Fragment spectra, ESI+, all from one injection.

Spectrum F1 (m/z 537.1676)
136.0610(12) <C5H6N5+>;
137.0451(100) <C5H5N4O+>;
138.0489(6);
268.1014(23);
269.0878(24)
Call: Composition C20H25N8O10+; not identified further. Likely class: Purine nucleosides. Retention time: 62 s.
Structure candidates for C10H12N4O5 [2M+H]+, most likely first: Inosine, O=c1nc[nH]c2c1ncn2C1OC(CO)C(O)C1O 30%; something else 70%

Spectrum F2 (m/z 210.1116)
91.0404(4);
91.0536(7) <C7H7+ loss of C4H9NO3>;
107.0483(5) <C7H7O+ loss of C4H9NO2>;
119.0500(6);
120.0516(5);
121.0560(5);
129.1020(11);
131.0616(5);
136.0459(5);
136.0752(100) <C8H10NO+ loss of C3H6O2>;
149.0585(4) <C9H9O2+ loss of C2H7NO>;
151.0744(15) <C9H11O2+ loss of C2H5NO>;
151.0961(5);
167.0323(4);
174.1203(7);
178.1364(5);
184.0946(7) <C9H14NO3+ loss of C2H2>;
187.9854(6);
193.0838(61) <C11H13O3+ loss of NH3>;
198.1424(5);
200.1427(8);
210.1099(72) <precursor>
Call: C11H16NO3+; most likely C11H15NO3 as [M+H]+. No structure assigned. Retention time: 124 s.
Structure candidates for C11H15NO3 [M+H]+, most likely first: Tyrosine ethyl ester, CCOC(=O)C(N)Cc1ccc(O)cc1 26%; something else 74%

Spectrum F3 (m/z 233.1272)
132.0814(4);
138.0804(4);
142.0598(4);
144.0785(4);
147.0675(4);
159.0919(10) <C10H11N2+ loss of C3H6O2>;
170.0593(6) <C11H8NO+ loss of C2H9NO>;
172.1117(5) <C12H14N+ loss of CH3NO2>;
174.0899(11) <C11H12NO+ loss of C2H5NO>;
178.0644(4);
184.0812(3);
187.1421(4);
189.0783(4);
209.1247(4);
216.1008(100) <C13H14NO2+ loss of NH3>;
216.8008(4);
233.1260(22) <precursor>
Call: C13H17N2O2+; most likely C13H16N2O2 as [M+H]+. No structure assigned. Retention time: 172 s.

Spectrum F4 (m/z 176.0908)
84.0443(38) <C4H6NO+ loss of C3H8O3>;
84.0801(2);
98.9729(2);
104.0692(4) <C4H10NO2+ loss of C3H4O2>;
113.0695(2);
116.0675(4);
118.0847(4) <C5H12NO2+ loss of C2H2O2>;
119.0900(2);
129.1008(3);
130.0490(56) <C5H8NO3+ loss of C2H6O>;
130.0856(52) <C6H12NO2+ loss of CH2O2>;
131.0327(6) <C5H7O4+ loss of C2H7N>;
131.0524(3);
149.0076(2);
159.0742(11);
176.0911(100) <precursor>
Call: Composition C7H14NO4+; not identified further. Likely class: Carboxylic acids and derivatives. Retention time: 28 s.

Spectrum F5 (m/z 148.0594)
84.0446(38) <C4H6NO+ loss of CH2O2 + H2O>;
84.0807(4);
88.0386(4) <C3H6NO2+ loss of C2H4O2>;
102.0548(20) <C4H8NO2+ loss of CH2O2>;
103.0573(1);
130.0491(44) <C5H8NO3+ loss of H2O>;
130.0853(7);
131.0528(3);
148.0594(100) <precursor>
Call: Composition C5H10NO4+; not identified further. Likely class: Carboxylic acids and derivatives. Retention time: 19 s.

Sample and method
Species: Mus musculus
Mass spectrometer: maXis
Study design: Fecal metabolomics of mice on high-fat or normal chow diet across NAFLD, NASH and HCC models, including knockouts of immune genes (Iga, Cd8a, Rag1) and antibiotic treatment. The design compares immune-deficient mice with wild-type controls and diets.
This injection: material: feces; genotype: wild type; method: reverse phase C18, ESI positive, maXis Impact HD; treatment: high-fat diet; strain: C57Bl/6; health: NASH, obesity; extract: ethanol-water (9:1); antibiotics: none; time: 6 months
Project: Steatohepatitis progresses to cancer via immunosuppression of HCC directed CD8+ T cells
